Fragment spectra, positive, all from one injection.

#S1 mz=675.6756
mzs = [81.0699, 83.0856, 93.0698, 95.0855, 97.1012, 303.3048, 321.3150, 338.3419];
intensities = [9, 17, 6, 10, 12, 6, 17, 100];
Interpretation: The ion is C44H87N2O2+. Likely class: Fatty Acyls.
Peaks: 338.3419: C22H44NO+; 321.3150: C22H41O+; 303.3048: C22H39+; 97.1012: C7H13+; 95.0855: C7H11+; 93.0698: C7H9+; 83.0856: C6H11+; 81.0699: C6H9+

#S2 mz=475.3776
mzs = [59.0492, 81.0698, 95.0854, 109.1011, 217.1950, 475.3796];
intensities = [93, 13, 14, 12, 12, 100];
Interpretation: Ion formula probably C30H51O4+.
Peaks: 475.3796: C30H51O4+ (precursor); 217.1950: C16H25+; 109.1011: C8H13+; 95.0854: C7H11+; 81.0698: C6H9+; 59.0492: C3H7O+

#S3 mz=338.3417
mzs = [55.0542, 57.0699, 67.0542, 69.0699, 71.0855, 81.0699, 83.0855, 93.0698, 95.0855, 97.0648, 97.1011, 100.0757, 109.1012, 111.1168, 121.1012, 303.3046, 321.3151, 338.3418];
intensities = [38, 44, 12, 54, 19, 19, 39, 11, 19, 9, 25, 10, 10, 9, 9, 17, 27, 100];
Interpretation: The ion is C22H44NO+. Likely class: Fatty Acyls. Possibly formed in the source.
Peaks: 338.3418: C22H44NO+ (precursor); 321.3151: C22H41O+ loss of NH3; 303.3046: C22H39+ loss of H2O + NH3; 121.1012: C9H13+; 111.1168: C8H15+; 109.1012: C8H13+; 100.0757: C5H10NO+; 97.1011: C7H13+; 97.0648: C6H9O+; 95.0855: C7H11+; 93.0698: C7H9+; 83.0855: C6H11+; 81.0699: C6H9+; 71.0855: C5H11+; 69.0699: C5H9+; 67.0542: C5H7+; 57.0699: C4H9+; 55.0542: C4H7+

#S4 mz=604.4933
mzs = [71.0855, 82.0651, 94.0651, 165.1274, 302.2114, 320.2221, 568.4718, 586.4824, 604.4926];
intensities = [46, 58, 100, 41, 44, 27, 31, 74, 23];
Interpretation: Ion formula probably C37H66NO5+.
Peaks: 604.4926: C37H66NO5+ (precursor); 586.4824: C37H64NO4+ loss of H2O; 568.4718: C37H62NO3+ loss of 2 H2O; 320.2221: C19H30NO3+; 302.2114: C19H28NO2+; 165.1274: C11H17O+; 94.0651: C6H8N+; 82.0651: C5H8N+; 71.0855: C5H11+

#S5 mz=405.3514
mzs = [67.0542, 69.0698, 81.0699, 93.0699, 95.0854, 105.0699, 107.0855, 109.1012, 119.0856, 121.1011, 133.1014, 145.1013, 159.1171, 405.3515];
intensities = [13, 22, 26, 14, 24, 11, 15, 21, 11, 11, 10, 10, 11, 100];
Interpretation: The ion is C30H45+.
Peaks: 405.3515: C30H45+ (precursor); 159.1171: C12H15+; 145.1013: C11H13+; 133.1014: C10H13+; 121.1011: C9H13+; 119.0856: C9H11+; 109.1012: C8H13+; 107.0855: C8H11+; 105.0699: C8H9+; 95.0854: C7H11+; 93.0699: C7H9+; 81.0699: C6H9+; 69.0698: C5H9+; 67.0542: C5H7+

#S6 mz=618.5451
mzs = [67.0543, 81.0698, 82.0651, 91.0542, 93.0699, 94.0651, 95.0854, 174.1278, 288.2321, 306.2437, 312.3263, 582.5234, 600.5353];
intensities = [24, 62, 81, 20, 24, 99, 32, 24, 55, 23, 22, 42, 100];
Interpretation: C39H72NO4+; most likely C39H71NO4 as [M+H]+. No structure assigned.
Peaks: 600.5353: C39H70NO3+ loss of H2O; 582.5234: C39H68NO2+ loss of 2 H2O; 312.3263: C20H42NO+; 306.2437: C19H32NO2+; 288.2321: C19H30NO+; 174.1278: C12H16N+; 95.0854: C7H11+; 94.0651: C6H8N+; 93.0699: C7H9+; 91.0542: C7H7+; 82.0651: C5H8N+; 81.0698: C6H9+; 67.0543: C5H7+
Structure candidates for C39H71NO4 [M+H]+, most likely first: CCCCCCCCCCCCCCCCCCCC(=O)NC(CO)C(O)C(O)CCCCCCCCCc1ccccc1 (in silico): 14%; CCCCCCCCCCCCCCC(O)C(O)C(CO)NC(=O)CCCCCCCCCCCCCCc1ccccc1 (in silico): 4%; something else: 82%

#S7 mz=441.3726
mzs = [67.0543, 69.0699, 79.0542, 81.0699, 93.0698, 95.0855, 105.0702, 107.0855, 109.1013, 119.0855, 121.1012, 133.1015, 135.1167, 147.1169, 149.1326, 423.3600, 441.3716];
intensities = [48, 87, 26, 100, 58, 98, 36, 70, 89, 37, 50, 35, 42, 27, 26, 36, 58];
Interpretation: The ion is C30H49O2+.
Peaks: 441.3716: C30H49O2+ (precursor); 149.1326: C11H17+; 147.1169: C11H15+; 135.1167: C10H15+; 133.1015: C10H13+; 121.1012: C9H13+; 119.0855: C9H11+; 109.1013: C8H13+; 107.0855: C8H11+; 105.0702: C8H9+; 95.0855: C7H11+; 93.0698: C7H9+; 81.0699: C6H9+; 79.0542: C6H7+; 69.0699: C5H9+; 67.0543: C5H7+

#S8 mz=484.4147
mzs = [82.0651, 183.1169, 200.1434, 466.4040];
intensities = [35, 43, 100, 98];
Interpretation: The ion is C32H54NO2+.
Peaks: 466.4040: C32H52NO+ loss of H2O; 200.1434: C14H18N+; 183.1169: C14H15+; 82.0651: C5H8N+

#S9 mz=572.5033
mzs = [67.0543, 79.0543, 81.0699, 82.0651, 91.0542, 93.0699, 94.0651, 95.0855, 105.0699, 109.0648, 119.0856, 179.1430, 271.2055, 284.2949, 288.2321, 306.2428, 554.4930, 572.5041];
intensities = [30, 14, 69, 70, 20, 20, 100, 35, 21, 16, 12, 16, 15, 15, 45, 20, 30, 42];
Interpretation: Ion formula probably C37H66NO3+.
Peaks: 572.5041: C37H66NO3+ (precursor); 554.4930: C37H64NO2+ loss of H2O; 306.2428: C19H32NO2+; 288.2321: C19H30NO+; 284.2949: C18H38NO+; 271.2055: C19H27O+; 179.1430: C12H19O+; 119.0856: C9H11+; 109.0648: C7H9O+; 105.0699: C8H9+; 95.0855: C7H11+; 94.0651: C6H8N+; 93.0699: C7H9+; 91.0542: C7H7+; 82.0651: C5H8N+; 81.0699: C6H9+; 79.0543: C6H7+; 67.0543: C5H7+

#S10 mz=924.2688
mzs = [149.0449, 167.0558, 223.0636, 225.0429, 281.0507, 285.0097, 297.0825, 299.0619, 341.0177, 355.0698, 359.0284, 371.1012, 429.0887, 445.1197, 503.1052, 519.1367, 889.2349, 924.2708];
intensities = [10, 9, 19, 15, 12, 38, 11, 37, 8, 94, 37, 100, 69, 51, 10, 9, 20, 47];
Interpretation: Unassigned.

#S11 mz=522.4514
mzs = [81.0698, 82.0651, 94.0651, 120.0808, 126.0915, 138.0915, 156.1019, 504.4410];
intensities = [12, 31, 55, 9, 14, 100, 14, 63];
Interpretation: Ion formula probably C32H60NO4+.
Peaks: 504.4410: C32H58NO3+ loss of H2O; 156.1019: C8H14NO2+; 138.0915: C8H12NO+; 126.0915: C7H12NO+; 120.0808: C8H10N+; 94.0651: C6H8N+; 82.0651: C5H8N+; 81.0698: C6H9+

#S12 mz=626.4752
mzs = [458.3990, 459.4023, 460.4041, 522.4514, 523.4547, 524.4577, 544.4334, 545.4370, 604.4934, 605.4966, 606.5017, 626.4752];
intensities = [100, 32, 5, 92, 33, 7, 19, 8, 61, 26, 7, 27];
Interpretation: The ion is C37H65NNaO5+. Another ion of the same compound would help confirm this.
Peaks: 626.4752: C37H65NNaO5+ (precursor); 544.4334: C32H59NNaO4+ loss of C5H6O; 522.4514: C32H60NO4+; 458.3990: C30H52NO2+

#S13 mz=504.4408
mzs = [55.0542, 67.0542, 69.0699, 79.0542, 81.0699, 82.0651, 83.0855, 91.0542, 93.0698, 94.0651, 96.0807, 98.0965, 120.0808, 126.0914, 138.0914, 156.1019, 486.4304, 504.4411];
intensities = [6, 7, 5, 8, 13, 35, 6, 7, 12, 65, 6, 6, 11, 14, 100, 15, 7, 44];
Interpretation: Ion formula probably C32H58NO3+.
Peaks: 504.4411: C32H58NO3+ (precursor); 486.4304: C32H56NO2+ loss of H2O; 156.1019: C8H14NO2+; 138.0914: C8H12NO+; 126.0914: C7H12NO+; 120.0808: C8H10N+; 98.0965: C6H12N+; 96.0807: C6H10N+; 94.0651: C6H8N+; 93.0698: C7H9+; 91.0542: C7H7+; 83.0855: C6H11+; 82.0651: C5H8N+; 81.0699: C6H9+; 79.0542: C6H7+; 69.0699: C5H9+; 67.0542: C5H7+; 55.0542: C4H7+

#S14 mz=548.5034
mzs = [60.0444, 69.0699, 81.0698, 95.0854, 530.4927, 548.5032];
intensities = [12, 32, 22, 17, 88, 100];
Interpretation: Ion formula probably C35H66NO3+.
Peaks: 548.5032: C35H66NO3+ (precursor); 530.4927: C35H64NO2+ loss of H2O; 95.0854: C7H11+; 81.0698: C6H9+; 69.0699: C5H9+; 60.0444: C2H6NO+

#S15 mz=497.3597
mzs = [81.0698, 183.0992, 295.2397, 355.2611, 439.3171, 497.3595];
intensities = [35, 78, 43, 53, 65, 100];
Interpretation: The ion is C30H50NaO4+. Another ion of the same compound would help confirm this.
Peaks: 497.3595: C30H50NaO4+ (precursor); 439.3171: C27H44NaO3+ loss of C3H6O; 355.2611: C22H36NaO2+; 183.0992: C8H16NaO3+; 81.0698: C6H9+

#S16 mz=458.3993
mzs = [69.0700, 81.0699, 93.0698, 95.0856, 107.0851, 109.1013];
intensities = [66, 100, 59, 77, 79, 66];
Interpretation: C30H52NO2+; most likely C30H48O2 as [M+NH4]+. No structure assigned.
Peaks: 109.1013: C8H13+; 107.0851: C8H11+; 95.0856: C7H11+; 93.0698: C7H9+; 81.0699: C6H9+; 69.0700: C5H9+

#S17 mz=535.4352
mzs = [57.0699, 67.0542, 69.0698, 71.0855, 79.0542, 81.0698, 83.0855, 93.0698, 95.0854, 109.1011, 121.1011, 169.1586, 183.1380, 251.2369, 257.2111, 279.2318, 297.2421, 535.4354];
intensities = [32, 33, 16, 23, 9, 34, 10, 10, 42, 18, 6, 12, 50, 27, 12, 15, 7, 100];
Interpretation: The ion is C33H59O5+. Another ion of the same compound would help confirm this.
Peaks: 535.4354: C33H59O5+ (precursor); 297.2421: C18H33O3+; 279.2318: C18H31O2+; 257.2111: C15H29O3+; 251.2369: C17H31O+; 183.1380: C11H19O2+; 169.1586: C11H21O+; 121.1011: C9H13+; 109.1011: C8H13+; 95.0854: C7H11+; 93.0698: C7H9+; 83.0855: C6H11+; 81.0698: C6H9+; 79.0542: C6H7+; 71.0855: C5H11+; 69.0698: C5H9+; 67.0542: C5H7+; 57.0699: C4H9+

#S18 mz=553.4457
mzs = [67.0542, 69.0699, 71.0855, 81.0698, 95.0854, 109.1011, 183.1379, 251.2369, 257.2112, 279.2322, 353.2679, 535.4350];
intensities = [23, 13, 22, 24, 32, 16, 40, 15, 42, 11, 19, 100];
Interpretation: The ion is C33H61O6+. Likely class: Glycerolipids.
Peaks: 535.4350: C33H59O5+ loss of H2O; 353.2679: C21H37O4+; 279.2322: C18H31O2+; 257.2112: C15H29O3+; 251.2369: C17H31O+; 183.1379: C11H19O2+; 109.1011: C8H13+; 95.0854: C7H11+; 81.0698: C6H9+; 71.0855: C5H11+; 69.0699: C5H9+; 67.0542: C5H7+

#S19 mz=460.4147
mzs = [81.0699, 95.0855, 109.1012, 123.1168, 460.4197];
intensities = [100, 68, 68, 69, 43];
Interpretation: The ion is C30H54NO2+.
Peaks: 460.4197: C30H54NO2+ (precursor); 123.1168: C9H15+; 109.1012: C8H13+; 95.0855: C7H11+; 81.0699: C6H9+

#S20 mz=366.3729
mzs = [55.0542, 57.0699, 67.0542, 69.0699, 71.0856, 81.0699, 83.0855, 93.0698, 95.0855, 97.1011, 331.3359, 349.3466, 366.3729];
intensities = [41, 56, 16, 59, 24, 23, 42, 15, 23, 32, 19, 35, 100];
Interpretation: The ion is C24H48NO+.
Peaks: 366.3729: C24H48NO+ (precursor); 349.3466: C24H45O+ loss of NH3; 331.3359: C24H43+ loss of H2O + NH3; 97.1011: C7H13+; 95.0855: C7H11+; 93.0698: C7H9+; 83.0855: C6H11+; 81.0699: C6H9+; 71.0856: C5H11+; 69.0699: C5H9+; 67.0542: C5H7+; 57.0699: C4H9+; 55.0542: C4H7+

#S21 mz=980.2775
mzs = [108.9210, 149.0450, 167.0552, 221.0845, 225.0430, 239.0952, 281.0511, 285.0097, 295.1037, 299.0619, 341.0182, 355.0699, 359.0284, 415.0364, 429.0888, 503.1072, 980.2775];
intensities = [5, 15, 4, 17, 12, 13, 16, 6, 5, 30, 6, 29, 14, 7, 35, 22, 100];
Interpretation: No annotation.

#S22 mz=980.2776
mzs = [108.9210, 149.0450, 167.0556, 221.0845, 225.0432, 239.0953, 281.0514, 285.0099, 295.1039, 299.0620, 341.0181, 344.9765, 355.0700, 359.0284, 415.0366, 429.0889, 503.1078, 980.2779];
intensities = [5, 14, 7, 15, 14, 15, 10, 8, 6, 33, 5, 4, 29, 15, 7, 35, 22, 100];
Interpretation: Unassigned.

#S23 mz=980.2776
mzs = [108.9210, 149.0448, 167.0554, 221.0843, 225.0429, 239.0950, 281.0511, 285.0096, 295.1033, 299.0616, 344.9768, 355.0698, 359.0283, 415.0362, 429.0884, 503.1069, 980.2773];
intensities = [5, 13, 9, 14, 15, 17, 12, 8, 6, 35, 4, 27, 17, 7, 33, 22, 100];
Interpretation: Not annotated.

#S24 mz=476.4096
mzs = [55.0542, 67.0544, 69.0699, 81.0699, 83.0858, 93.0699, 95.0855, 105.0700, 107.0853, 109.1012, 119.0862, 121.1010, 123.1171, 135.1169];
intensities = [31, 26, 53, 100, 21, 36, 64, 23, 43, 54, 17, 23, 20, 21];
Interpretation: C30H54NO3+; most likely C30H50O3 as [M+NH4]+. No structure assigned. Likely class: Prenol lipids.
Peaks: 135.1169: C10H15+; 123.1171: C9H15+; 121.1010: C9H13+; 119.0862: C9H11+; 109.1012: C8H13+; 107.0853: C8H11+; 105.0700: C8H9+; 95.0855: C7H11+; 93.0699: C7H9+; 83.0858: C6H11+; 81.0699: C6H9+; 69.0699: C5H9+; 67.0544: C5H7+; 55.0542: C4H7+

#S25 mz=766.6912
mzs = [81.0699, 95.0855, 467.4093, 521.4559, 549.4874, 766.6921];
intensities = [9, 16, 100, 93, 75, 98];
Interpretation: Level 3: TG 44:1 | C47H88O6 | [M+NH4]+.
Peaks: 766.6921: C47H92NO6+ (precursor); 549.4874: C35H65O4+; 521.4559: C33H61O4+; 467.4093: C29H55O4+; 95.0855: C7H11+; 81.0699: C6H9+

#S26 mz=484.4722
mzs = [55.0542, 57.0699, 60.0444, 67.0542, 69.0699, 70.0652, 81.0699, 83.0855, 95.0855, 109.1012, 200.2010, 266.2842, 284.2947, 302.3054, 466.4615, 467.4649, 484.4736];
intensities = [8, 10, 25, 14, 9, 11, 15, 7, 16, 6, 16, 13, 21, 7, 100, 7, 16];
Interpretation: The ion is C30H62NO3+. Likely class: Sphingolipids.
Peaks: 484.4736: C30H62NO3+ (precursor); 466.4615: C30H60NO2+ loss of H2O; 302.3054: C18H40NO2+; 284.2947: C18H38NO+; 266.2842: C18H36N+; 200.2010: C12H26NO+; 109.1012: C8H13+; 95.0855: C7H11+; 83.0855: C6H11+; 81.0699: C6H9+; 70.0652: C4H8N+; 69.0699: C5H9+; 67.0542: C5H7+; 60.0444: C2H6NO+; 57.0699: C4H9+; 55.0542: C4H7+

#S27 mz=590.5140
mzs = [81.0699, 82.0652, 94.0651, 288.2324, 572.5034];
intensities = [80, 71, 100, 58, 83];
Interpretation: The ion is C37H68NO4+.
Peaks: 572.5034: C37H66NO3+ loss of H2O; 288.2324: C19H30NO+; 94.0651: C6H8N+; 82.0652: C5H8N+; 81.0699: C6H9+

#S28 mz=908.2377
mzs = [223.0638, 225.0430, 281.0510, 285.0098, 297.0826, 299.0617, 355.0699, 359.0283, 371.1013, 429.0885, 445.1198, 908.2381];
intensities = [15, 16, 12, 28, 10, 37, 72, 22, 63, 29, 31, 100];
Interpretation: No confident match or formula.

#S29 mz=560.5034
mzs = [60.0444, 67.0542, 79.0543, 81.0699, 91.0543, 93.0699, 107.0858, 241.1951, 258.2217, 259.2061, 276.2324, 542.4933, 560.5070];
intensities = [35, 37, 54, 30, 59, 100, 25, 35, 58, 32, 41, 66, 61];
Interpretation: The ion is C36H66NO3+.
Peaks: 560.5070: C36H66NO3+ (precursor); 542.4933: C36H64NO2+ loss of H2O; 276.2324: C18H30NO+; 259.2061: C18H27O+; 258.2217: C18H28N+; 241.1951: C18H25+; 107.0858: C8H11+; 93.0699: C7H9+; 91.0543: C7H7+; 81.0699: C6H9+; 79.0543: C6H7+; 67.0542: C5H7+; 60.0444: C2H6NO+
